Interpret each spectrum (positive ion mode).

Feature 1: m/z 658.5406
81.0697; 0.126 C6H9+,
83.0854; 0.077 C6H11+,
91.0541; 0.055 C7H7+,
93.0696; 0.074 C7H9+,
95.0853; 0.161 C7H11+,
97.1012; 0.072 C7H13+,
105.0694; 0.057 C8H9+,
107.0852; 0.063 C8H11+,
109.1009; 0.094 C8H13+,
113.0594; 0.075 C6H9O2+,
117.0696; 0.079 C9H9+,
119.0855; 0.081 C9H11+,
121.1009; 0.129 C9H13+,
131.0852; 0.109 C10H11+,
133.1013; 0.080 C10H13+,
135.1167; 0.091 C10H15+,
145.1011; 0.087 C11H13+,
149.1321; 0.058 C11H17+,
159.1163; 0.077 C12H15+,
173.1324; 0.078 C13H17+,
185.1320; 0.066 C14H17+,
187.1483; 0.070 C14H19+,
201.1635; 0.196 C15H21+,
267.2108; 0.156 C20H27+,
285.2210; 0.139 C20H29O+,
339.2891; 1.000 C21H39O3+,
359.2579; 0.110 C23H35O3+,
623.5039; 0.079 C41H67O4+ loss of H2O + NH3
Result: [M+NH4]+ of DG 18:1_20:5, C41H68O5 (rule-based lipid annotation). Elutes at 870 s. CE 30.

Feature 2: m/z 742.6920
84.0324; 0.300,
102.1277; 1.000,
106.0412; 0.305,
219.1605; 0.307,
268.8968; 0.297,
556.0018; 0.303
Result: Not annotated. Elutes at 868 s. CE 30.

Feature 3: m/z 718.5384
81.0697; 0.081 C6H9+,
83.0857; 0.065 C6H11+,
95.0853; 0.103 C7H11+,
97.1013; 0.057 C7H13+,
121.1013; 0.047 C9H13+,
343.9828; 0.044,
523.1727; 0.046,
577.5186; 1.000 C37H69O4+ loss of C2H8NO4P,
578.5244; 0.132
Result: phosphatidylethanolamine; PE 34:1; C39H76NO8P; [M+H]+. Elutes at 870 s. CE 30.

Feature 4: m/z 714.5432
79.0547; 0.039,
81.0699; 0.082 C6H9+,
81.1101; 0.032,
83.0855; 0.076 C6H11+,
93.0699; 0.058 C7H9+,
95.0856; 0.166 C7H11+,
97.0650; 0.037,
97.1009; 0.068 C7H13+,
109.1014; 0.093 C8H13+,
118.1548; 0.033,
121.1014; 0.044 C9H13+,
123.1169; 0.060 C9H15+,
130.0672; 0.043,
135.1168; 0.065 C10H15+,
175.8315; 0.034,
263.2372; 0.047 C18H31O+,
280.3003; 0.118 C19H38N+,
281.3012; 0.084,
294.2867; 0.065,
337.2739; 1.000 C21H37O3+,
338.2775; 0.839,
378.2761; 0.178 C19H41NO4P+,
379.2813; 0.189,
560.7499; 0.042,
575.5327; 0.038,
588.8500; 0.034,
687.9897; 0.037
Result: Likely formula C40H76NO7P ([M+H]+, ion C40H77NO7P+). Likely class: Glycerophospholipids. Elutes at 869 s. CE 30.

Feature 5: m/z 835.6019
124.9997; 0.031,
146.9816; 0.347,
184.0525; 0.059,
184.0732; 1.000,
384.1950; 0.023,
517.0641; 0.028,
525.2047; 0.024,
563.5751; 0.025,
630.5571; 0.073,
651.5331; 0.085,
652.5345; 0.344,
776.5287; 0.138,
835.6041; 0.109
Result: Unassigned. Elutes at 870 s. CE 30.

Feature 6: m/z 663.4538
381.2398; 0.021,
383.1407; 0.042 C22H24O4P+,
439.2032; 0.270 C26H32O4P+,
495.2658; 1.000 C30H40O4P+ loss of C12H24,
496.2689; 0.068,
551.3287; 0.537 C34H48O4P+ loss of C8H16,
552.3335; 0.039,
607.3920; 0.208,
608.3958; 0.022
Result: Neutral formula C42H63O4P ([M+H]+); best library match Tris(2,4-di-tert-butylphenyl)phosphate, SMILES CC(C)(C)c1ccc(OP(=O)(Oc2ccc(C(C)(C)C)cc2C(C)(C)C)Oc2ccc(C(C)(C)C)cc2C(C)(C)C)c(C(C)(C)C)c1. Isomers are not excluded. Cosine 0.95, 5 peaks. Elutes at 868 s. CE 30.

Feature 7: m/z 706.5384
81.0699; 0.044 C6H9+,
83.0855; 0.040,
85.1012; 0.028,
95.0852; 0.091 C7H11+,
97.1011; 0.049 C7H13+,
109.1011; 0.066 C8H13+,
111.1165; 0.033,
123.1170; 0.062 C9H15+,
137.1324; 0.027,
239.2372; 0.033,
495.2660; 0.041,
551.3293; 0.051,
565.5188; 1.000 C36H69O4+ loss of C2H8NO4P,
566.5225; 0.086,
607.3911; 0.039
Result: phosphatidylethanolamine; PE 33:0; C38H76NO8P; [M+H]+. Only the total of carbons and double bonds is known. Elutes at 870 s. CE 30.

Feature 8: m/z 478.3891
52.9711; 0.136,
88.1119; 1.000 C5H14N+,
90.0941; 0.136,
284.9071; 0.133
Result: The ion is C29H52NO4+. Elutes at 871 s. CE 30.

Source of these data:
Organism: Caenorhabditis elegans
Mass spectrometer: Thermo Orbitrap ID-X Tribrid
Study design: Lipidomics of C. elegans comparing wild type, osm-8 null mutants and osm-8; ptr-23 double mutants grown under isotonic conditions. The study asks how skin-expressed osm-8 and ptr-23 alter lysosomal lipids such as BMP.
Genotype: wild type
Material: whole worms (day 1 adults)
Medium: NGM plates with OP50, 51 mM NaCl
Method: positive mode lipidomics, C18
Time: day 1 adult
Project: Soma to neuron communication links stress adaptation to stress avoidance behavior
